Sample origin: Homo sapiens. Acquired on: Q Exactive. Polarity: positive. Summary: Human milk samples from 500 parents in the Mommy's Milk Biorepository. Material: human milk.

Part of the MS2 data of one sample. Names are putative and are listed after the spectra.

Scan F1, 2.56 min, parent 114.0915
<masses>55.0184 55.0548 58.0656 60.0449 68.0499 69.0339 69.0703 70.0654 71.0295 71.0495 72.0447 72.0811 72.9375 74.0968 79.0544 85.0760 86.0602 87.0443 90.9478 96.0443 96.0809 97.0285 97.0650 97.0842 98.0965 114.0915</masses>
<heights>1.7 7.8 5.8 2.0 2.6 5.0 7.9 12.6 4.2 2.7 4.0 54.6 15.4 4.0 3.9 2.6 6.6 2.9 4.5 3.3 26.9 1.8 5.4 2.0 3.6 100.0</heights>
<ion>"" "C4H7+" "C3H8N+" "" "C4H6N+" "C4H5O+" "C5H9+" "C4H8N+" "" "C4H7O+" "C3H6NO+" "C4H10N+" "" "" "C6H7+" "" "C4H8NO+" "" "" "" "C6H10N+" "" "C6H9O+" "" "" "C6H12NO+ precursor"</ion>
Scan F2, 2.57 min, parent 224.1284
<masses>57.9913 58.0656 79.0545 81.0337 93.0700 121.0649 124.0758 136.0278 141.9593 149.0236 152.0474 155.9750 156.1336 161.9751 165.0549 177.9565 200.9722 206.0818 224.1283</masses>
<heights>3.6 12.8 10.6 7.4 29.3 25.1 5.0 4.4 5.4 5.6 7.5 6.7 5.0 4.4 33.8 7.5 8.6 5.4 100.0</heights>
<ion>"" "C3H8N+" "C6H7+" "C5H5O+" "C7H9+" "C8H9O+" "C7H10NO+" "" "" "" "C8H8O3+•" "" "" "" "C9H9O3+" "" "" "" "C12H18NO3+ precursor"</ion>
Scan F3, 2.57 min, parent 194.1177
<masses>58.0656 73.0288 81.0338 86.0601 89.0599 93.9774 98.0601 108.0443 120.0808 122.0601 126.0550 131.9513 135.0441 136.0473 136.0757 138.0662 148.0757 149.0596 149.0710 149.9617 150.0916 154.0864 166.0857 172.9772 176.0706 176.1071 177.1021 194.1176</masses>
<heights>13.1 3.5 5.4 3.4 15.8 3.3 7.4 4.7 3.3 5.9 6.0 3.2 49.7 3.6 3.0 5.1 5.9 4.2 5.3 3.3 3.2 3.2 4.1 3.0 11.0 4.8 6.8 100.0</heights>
<ion>"C3H8N+" "C3H5O2+" "C5H5O+" "C4H8NO+" "" "" "C5H8NO+" "C6H6NO+" "C8H10N+" "C7H8NO+" "C6H8NO2+" "" "C8H7O2+" "" "C8H10NO+" "" "C9H10NO+" "C9H9O2+" "" "" "C9H12NO+" "C8H12NO2+" "C9H12NO2+" "" "" "C11H14NO+" "" "C11H16NO2+ precursor"</ion>
Scan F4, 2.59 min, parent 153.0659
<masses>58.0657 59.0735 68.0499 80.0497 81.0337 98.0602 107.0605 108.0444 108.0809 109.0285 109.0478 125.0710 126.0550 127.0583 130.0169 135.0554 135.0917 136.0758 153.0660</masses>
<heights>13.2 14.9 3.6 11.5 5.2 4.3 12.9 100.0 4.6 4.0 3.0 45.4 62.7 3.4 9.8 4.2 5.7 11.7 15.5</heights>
<ion>"" "" "" "C5H6N+" "C5H5O+" "C5H8NO+" "C6H7N2+" "C6H6NO+" "" "C6H5O2+" "" "C6H9N2O+" "C6H8NO2+" "" "" "C7H7N2O+" "" "" "C7H9N2O2+ precursor"</ion>
Scan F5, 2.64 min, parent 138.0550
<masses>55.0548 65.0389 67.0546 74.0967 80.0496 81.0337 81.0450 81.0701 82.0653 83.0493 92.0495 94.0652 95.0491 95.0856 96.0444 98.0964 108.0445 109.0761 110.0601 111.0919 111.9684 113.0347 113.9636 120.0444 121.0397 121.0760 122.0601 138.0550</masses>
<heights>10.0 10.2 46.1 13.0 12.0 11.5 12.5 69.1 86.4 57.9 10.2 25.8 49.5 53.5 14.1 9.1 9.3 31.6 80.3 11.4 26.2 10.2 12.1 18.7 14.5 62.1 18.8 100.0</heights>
<ion>"C4H7+" "C5H5+" "C5H7+" "" "C5H6N+" "C5H5O+" "" "" "C5H8N+" "C5H7O+" "C6H6N+" "C6H8N+" "C6H7O+" "" "C5H6NO+" "" "C6H6NO+" "" "C6H8NO+" "" "" "" "" "C7H6NO+" "" "" "" "C7H8NO2+ precursor"</ion>
Scan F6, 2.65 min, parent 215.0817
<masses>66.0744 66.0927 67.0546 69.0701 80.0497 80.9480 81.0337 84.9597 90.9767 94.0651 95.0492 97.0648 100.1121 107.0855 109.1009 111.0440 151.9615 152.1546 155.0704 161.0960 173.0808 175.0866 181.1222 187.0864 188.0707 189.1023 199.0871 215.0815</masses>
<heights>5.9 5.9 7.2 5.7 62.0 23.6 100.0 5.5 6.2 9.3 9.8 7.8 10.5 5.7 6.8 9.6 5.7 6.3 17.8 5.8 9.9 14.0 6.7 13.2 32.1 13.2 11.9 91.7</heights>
<ion>"" "" "C5H7+" "" "C5H6N+" "" "C5H5O+" "" "" "C6H8N+" "C6H7O+" "" "" "" "" "C6H7O2+" "" "" "" "" "" "" "" "C11H11N2O+" "C11H10NO2+" "" "" "C12H11N2O2+ precursor"</ion>
Scan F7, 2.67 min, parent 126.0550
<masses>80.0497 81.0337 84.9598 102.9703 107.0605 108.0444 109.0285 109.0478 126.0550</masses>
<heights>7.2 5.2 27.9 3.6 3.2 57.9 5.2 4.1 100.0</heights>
<ion>"C5H6N+" "C5H5O+" "" "" "" "C6H6NO+" "C6H5O2+" "" "C6H8NO2+ precursor"</ion>
Scan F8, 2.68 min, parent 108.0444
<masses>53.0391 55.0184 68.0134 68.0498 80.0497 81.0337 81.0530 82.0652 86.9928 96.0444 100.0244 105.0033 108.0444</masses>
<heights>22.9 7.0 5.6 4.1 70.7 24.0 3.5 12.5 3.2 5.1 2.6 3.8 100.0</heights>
<ion>"C4H5+" "C3H3O+" "C3H2NO+" "" "C5H6N+" "C5H5O+" "" "" "" "" "" "" "C6H6NO+ precursor"</ion>
Scan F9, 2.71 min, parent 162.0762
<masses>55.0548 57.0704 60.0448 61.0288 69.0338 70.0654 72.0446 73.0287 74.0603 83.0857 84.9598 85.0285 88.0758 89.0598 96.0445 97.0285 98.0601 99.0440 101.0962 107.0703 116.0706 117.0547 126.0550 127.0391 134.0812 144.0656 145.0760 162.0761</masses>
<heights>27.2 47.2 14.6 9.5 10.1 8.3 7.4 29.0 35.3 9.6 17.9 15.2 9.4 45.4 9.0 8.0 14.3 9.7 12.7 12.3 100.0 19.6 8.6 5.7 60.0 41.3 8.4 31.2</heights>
<ion>"C4H7+" "C4H9+" "C2H6NO+" "C2H5O2+" "C4H5O+" "C4H8N+" "C3H6NO+" "C3H5O2+" "C3H8NO+" "" "" "C4H5O2+" "C4H10NO+" "C4H9O2+" "C5H6NO+" "C5H5O2+" "C5H8NO+" "C5H7O2+" "" "C4H11O3+" "C5H10NO2+" "C5H9O3+" "C6H8NO2+" "C6H7O3+" "C5H12NO3+" "C6H10NO3+" "" "C6H12NO4+ precursor"</ion>
Scan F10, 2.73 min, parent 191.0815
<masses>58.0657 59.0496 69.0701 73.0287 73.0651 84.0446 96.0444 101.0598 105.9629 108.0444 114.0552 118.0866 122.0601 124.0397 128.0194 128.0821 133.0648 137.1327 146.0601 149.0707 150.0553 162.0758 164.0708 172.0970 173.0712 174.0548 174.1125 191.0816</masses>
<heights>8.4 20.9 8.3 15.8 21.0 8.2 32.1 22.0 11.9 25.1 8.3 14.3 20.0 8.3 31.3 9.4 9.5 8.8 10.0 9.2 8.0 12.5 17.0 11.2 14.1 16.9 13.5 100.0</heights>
<ion>"" "C3H7O+" "" "C3H5O2+" "" "C4H6NO+" "C5H6NO+" "" "" "C6H6NO+" "C5H8NO2+" "" "C7H8NO+" "C6H6NO2+" "" "" "C9H9O+" "" "C9H8NO+" "C8H9N2O+" "C8H8NO2+" "" "C9H10NO2+" "" "C10H9N2O+" "C10H8NO2+" "" "C10H11N2O2+ precursor"</ion>
Scan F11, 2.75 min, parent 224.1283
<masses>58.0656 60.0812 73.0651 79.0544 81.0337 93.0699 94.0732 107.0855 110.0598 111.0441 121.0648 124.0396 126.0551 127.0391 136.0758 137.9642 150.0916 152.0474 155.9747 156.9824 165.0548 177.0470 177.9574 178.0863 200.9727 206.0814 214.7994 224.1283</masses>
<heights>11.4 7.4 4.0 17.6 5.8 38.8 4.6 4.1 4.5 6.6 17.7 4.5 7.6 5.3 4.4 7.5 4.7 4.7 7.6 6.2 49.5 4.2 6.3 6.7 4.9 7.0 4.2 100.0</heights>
<ion>"C3H8N+" "C3H10N+" "C4H9O+" "C6H7+" "C5H5O+" "C7H9+" "" "C8H11+" "C6H8NO+" "C6H7O2+" "C8H9O+" "C6H6NO2+" "C6H8NO2+" "C6H7O3+" "C8H10NO+" "" "C9H12NO+" "" "" "" "C9H9O3+" "" "" "C10H12NO2+" "" "" "" "C12H18NO3+ precursor"</ion>
Scan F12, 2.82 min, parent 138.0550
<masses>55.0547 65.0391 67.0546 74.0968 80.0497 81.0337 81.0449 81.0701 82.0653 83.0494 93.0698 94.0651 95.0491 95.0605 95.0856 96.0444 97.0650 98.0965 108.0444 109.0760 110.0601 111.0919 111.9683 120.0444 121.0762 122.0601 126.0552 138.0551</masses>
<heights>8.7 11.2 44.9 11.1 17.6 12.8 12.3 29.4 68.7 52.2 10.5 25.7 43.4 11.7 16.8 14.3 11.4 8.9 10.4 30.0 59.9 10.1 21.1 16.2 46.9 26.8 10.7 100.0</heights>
<ion>"C4H7+" "C5H5+" "C5H7+" "" "C5H6N+" "C5H5O+" "" "" "C5H8N+" "C5H7O+" "" "C6H8N+" "C6H7O+" "" "" "C5H6NO+" "" "" "C6H6NO+" "" "C6H8NO+" "" "" "C7H6NO+" "" "" "" "C7H8NO2+ precursor"</ion>
Scan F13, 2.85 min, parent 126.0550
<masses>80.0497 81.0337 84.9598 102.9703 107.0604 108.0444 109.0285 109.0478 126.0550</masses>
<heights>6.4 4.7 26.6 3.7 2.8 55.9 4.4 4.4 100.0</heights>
<ion>"C5H6N+" "C5H5O+" "" "" "" "C6H6NO+" "C6H5O2+" "" "C6H8NO2+ precursor"</ion>
Scan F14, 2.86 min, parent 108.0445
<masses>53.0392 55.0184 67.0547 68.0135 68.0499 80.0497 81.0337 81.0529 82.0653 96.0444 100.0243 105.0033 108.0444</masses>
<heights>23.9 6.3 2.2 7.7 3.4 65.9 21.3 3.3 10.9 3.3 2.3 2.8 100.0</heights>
<ion>"C4H5+" "C3H3O+" "" "C3H2NO+" "" "C5H6N+" "C5H5O+" "" "" "" "" "" "C6H6NO+ precursor"</ion>
Scan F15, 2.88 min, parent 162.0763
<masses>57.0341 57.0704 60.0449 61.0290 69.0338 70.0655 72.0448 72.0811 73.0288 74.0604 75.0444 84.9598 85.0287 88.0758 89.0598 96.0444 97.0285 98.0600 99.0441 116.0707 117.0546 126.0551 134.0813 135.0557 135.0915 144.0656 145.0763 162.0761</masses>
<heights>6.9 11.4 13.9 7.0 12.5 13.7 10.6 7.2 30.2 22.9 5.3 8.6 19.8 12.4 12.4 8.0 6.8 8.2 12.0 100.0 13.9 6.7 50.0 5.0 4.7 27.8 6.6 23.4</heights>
<ion>"C3H5O+" "C4H9+" "C2H6NO+" "C2H5O2+" "C4H5O+" "C4H8N+" "C3H6NO+" "C4H10N+" "C3H5O2+" "C3H8NO+" "C3H7O2+" "" "C4H5O2+" "C4H10NO+" "C4H9O2+" "C5H6NO+" "C5H5O2+" "C5H8NO+" "C5H7O2+" "C5H10NO2+" "C5H9O3+" "C6H8NO2+" "C5H12NO3+" "" "" "C6H10NO3+" "" "C6H12NO4+ precursor"</ion>
Scan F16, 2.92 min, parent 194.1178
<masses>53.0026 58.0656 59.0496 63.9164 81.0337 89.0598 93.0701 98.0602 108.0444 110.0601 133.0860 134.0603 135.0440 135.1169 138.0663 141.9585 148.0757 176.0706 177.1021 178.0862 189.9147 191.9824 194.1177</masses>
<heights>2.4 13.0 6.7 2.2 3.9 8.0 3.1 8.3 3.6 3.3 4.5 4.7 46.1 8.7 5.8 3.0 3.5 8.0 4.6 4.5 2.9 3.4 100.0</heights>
<ion>"C3HO+" "C3H8N+" "C3H7O+" "" "C5H5O+" "" "C7H9+" "C5H8NO+" "C6H6NO+" "C6H8NO+" "" "C8H8NO+" "C8H7O2+" "C10H15+" "" "" "C9H10NO+" "" "" "C10H12NO2+" "" "" "C11H16NO2+ precursor"</ion>
Scan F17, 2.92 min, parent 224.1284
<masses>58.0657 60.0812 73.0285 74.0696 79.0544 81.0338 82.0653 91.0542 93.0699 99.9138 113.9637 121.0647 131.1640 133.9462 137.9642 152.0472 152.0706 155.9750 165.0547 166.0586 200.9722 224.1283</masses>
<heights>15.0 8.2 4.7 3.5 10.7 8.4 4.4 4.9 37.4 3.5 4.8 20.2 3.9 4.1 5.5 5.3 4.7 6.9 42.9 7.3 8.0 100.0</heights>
<ion>"C3H8N+" "C3H10N+" "C3H5O2+" "" "C6H7+" "C5H5O+" "C5H8N+" "C7H7+" "C7H9+" "" "" "C8H9O+" "" "" "" "C8H8O3+•" "C8H10NO2+" "" "C9H9O3+" "" "" "C12H18NO3+ precursor"</ion>
Scan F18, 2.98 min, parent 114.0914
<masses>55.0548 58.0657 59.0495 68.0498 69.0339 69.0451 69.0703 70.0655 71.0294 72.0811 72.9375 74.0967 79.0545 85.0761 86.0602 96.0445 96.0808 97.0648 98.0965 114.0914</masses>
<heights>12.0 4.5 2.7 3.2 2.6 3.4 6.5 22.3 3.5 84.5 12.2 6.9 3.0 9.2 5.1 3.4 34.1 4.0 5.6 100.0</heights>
<ion>"C4H7+" "C3H8N+" "" "" "" "" "C5H9+" "C4H8N+" "" "C4H10N+" "" "" "" "" "C4H8NO+" "" "C6H10N+" "C6H9O+" "" "C6H12NO+ precursor"</ion>
Scan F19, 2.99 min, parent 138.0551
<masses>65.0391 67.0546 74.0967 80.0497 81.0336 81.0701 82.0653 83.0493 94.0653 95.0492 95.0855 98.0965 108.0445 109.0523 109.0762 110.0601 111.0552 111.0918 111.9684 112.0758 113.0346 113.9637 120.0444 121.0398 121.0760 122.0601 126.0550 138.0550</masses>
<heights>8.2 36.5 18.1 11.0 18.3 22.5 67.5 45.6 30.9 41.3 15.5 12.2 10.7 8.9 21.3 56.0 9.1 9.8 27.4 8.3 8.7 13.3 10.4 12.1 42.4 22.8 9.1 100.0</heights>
<ion>"C5H5+" "C5H7+" "" "C5H6N+" "C5H5O+" "" "C5H8N+" "C5H7O+" "C6H8N+" "C6H7O+" "" "" "C6H6NO+" "C6H7NO+•" "" "C6H8NO+" "" "" "" "" "" "" "C7H6NO+" "" "" "" "" "C7H8NO2+ precursor"</ion>
Scan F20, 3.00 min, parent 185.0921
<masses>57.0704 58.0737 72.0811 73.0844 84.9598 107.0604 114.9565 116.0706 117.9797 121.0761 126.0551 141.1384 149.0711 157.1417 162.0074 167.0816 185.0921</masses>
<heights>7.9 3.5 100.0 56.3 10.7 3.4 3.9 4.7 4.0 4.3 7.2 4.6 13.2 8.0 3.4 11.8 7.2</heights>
<ion>"C4H9+" "" "C4H10N+" "" "" "" "" "C5H10NO2+" "" "C7H9N2+" "C6H8NO2+" "" "C8H9N2O+" "" "" "C8H11N2O2+" "C8H13N2O3+ precursor"</ion>
Scan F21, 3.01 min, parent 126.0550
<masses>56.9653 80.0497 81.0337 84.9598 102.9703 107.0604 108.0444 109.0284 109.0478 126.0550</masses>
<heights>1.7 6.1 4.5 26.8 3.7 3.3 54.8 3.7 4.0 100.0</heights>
<ion>"" "C5H6N+" "C5H5O+" "" "" "" "C6H6NO+" "C6H5O2+" "" "C6H8NO2+ precursor"</ion>
Scan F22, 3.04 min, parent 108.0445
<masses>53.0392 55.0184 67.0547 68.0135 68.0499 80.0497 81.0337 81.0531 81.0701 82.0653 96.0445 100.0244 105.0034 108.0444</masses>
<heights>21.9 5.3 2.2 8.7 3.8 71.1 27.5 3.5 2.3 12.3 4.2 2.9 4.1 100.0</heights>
<ion>"C4H5+" "C3H3O+" "" "C3H2NO+" "" "C5H6N+" "C5H5O+" "" "" "" "" "" "" "C6H6NO+ precursor"</ion>

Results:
F1 (114.0915): Ion formula C6H12NO+; adduct and structure open.
F2 (224.1284): Ion formula C12H18NO3+; adduct and structure open.
F3 (194.1177): Ion formula C11H16NO2+; adduct and structure open.
Possible structures (probability): (3-carboxyphenyl)methyl-trimethylazanium, C[N+](C)(C)Cc1cccc(C(=O)O)c1 as [M]+ (22%); (4-carboxyphenyl)methyl-trimethylazanium, C[N+](C)(C)Cc1ccc(C(=O)O)cc1 as [M]+ (15%); 1,3-Benzodioxolylbutanamine, CCC(N)Cc1ccc2c(c1)OCO2 as [M+H]+ (8%); C[N+](C)(C)Cc1ccc2c(c1)OCO2 as [M]+ (in silico) (3%); not listed (52%)
F4 (153.0659): C7H9N2O2+; most likely C7H8N2O2 as [M+H]+. No structure assigned.
F5 (138.0550): Ion formula C7H8NO2+; adduct and structure open.
F6 (215.0817): Ion formula C12H11N2O2+; adduct and structure open.
F7 (126.0550): C6H8NO2+; most likely C6H7NO2 as [M+H]+. No structure assigned. Likely class: Phenols.
Possible structures for C6H7NO2 [M+H]+ (probability): 4-aminobenzene-1,3-diol, Nc1ccc(O)cc1O (11%); 4-Aminocatechol, Nc1ccc(O)c(O)c1 (11%); 3-aminobenzene-1,2-diol, Nc1cccc(O)c1O (7%); 2-aminobenzene-1,3-diol, Nc1c(O)cccc1O (5%); aminohydroquinone, Nc1cc(O)ccc1O (4%); not listed (62%)
F8 (108.0444): Ion formula C6H6NO+; adduct and structure open.
F9 (162.0762): Ion formula C6H12NO4+; adduct and structure open.
F10 (191.0815): Ion formula C10H11N2O2+; adduct and structure open.
F11 (224.1283): Ion formula C12H18NO3+; adduct and structure open.
F12 (138.0550): Ion formula C7H8NO2+; adduct and structure open.
F13 (126.0550): C6H8NO2+; most likely C6H7NO2 as [M+H]+. No structure assigned. Likely class: Phenols.
Possible structures for C6H7NO2 [M+H]+ (probability): 4-aminobenzene-1,3-diol, Nc1ccc(O)cc1O (11%); 4-Aminocatechol, Nc1ccc(O)c(O)c1 (11%); 3-aminobenzene-1,2-diol, Nc1cccc(O)c1O (7%); 2-aminobenzene-1,3-diol, Nc1c(O)cccc1O (5%); aminohydroquinone, Nc1cc(O)ccc1O (4%); not listed (62%)
F14 (108.0445): Ion formula C6H6NO+; adduct and structure open.
Possible structures (probability): 3-amino-4-hydroxycyclohexa-2,5-dien-1-one, NC1=CC(=O)C=CC1O as [M+H-H2O]+ (9%); Pyridine-3-carbaldehyde, O=Cc1cccnc1 as [M+H]+ (5%); not listed (86%)
F15 (162.0763): Ion formula C6H12NO4+; adduct and structure open.
F16 (194.1178): Ion formula C11H16NO2+; adduct and structure open.
F17 (224.1284): Ion formula C12H18NO3+; adduct and structure open.
F18 (114.0914): Ion formula C6H12NO+; adduct and structure open.
F19 (138.0551): Ion formula C7H8NO2+; adduct and structure open.
F20 (185.0921): Ion formula C8H13N2O3+; adduct and structure open.
Possible structures for C8H12N2O3 [M+H]+ (probability): 4-pyrazin-2-ylbutane-1,2,3-triol, OCC(O)C(O)Cc1cnccn1 (14%); not listed (86%)
F21 (126.0550): C6H8NO2+; most likely C6H7NO2 as [M+H]+. No structure assigned.
Possible structures for C6H7NO2 [M+H]+ (probability): 4-aminobenzene-1,3-diol, Nc1ccc(O)cc1O (6%); 4-Aminocatechol, Nc1ccc(O)c(O)c1 (6%); 3-aminobenzene-1,2-diol, Nc1cccc(O)c1O (6%); 2-aminobenzene-1,3-diol, Nc1c(O)cccc1O (5%); aminohydroquinone, Nc1cc(O)ccc1O (4%); not listed (73%)
F22 (108.0445): Ion formula C6H6NO+; adduct and structure open.
Possible structures (probability): 3-amino-4-hydroxycyclohexa-2,5-dien-1-one, NC1=CC(=O)C=CC1O as [M+H-H2O]+ (18%); Pyridine-3-carbaldehyde, O=Cc1cccnc1 as [M+H]+ (5%); not listed (77%)
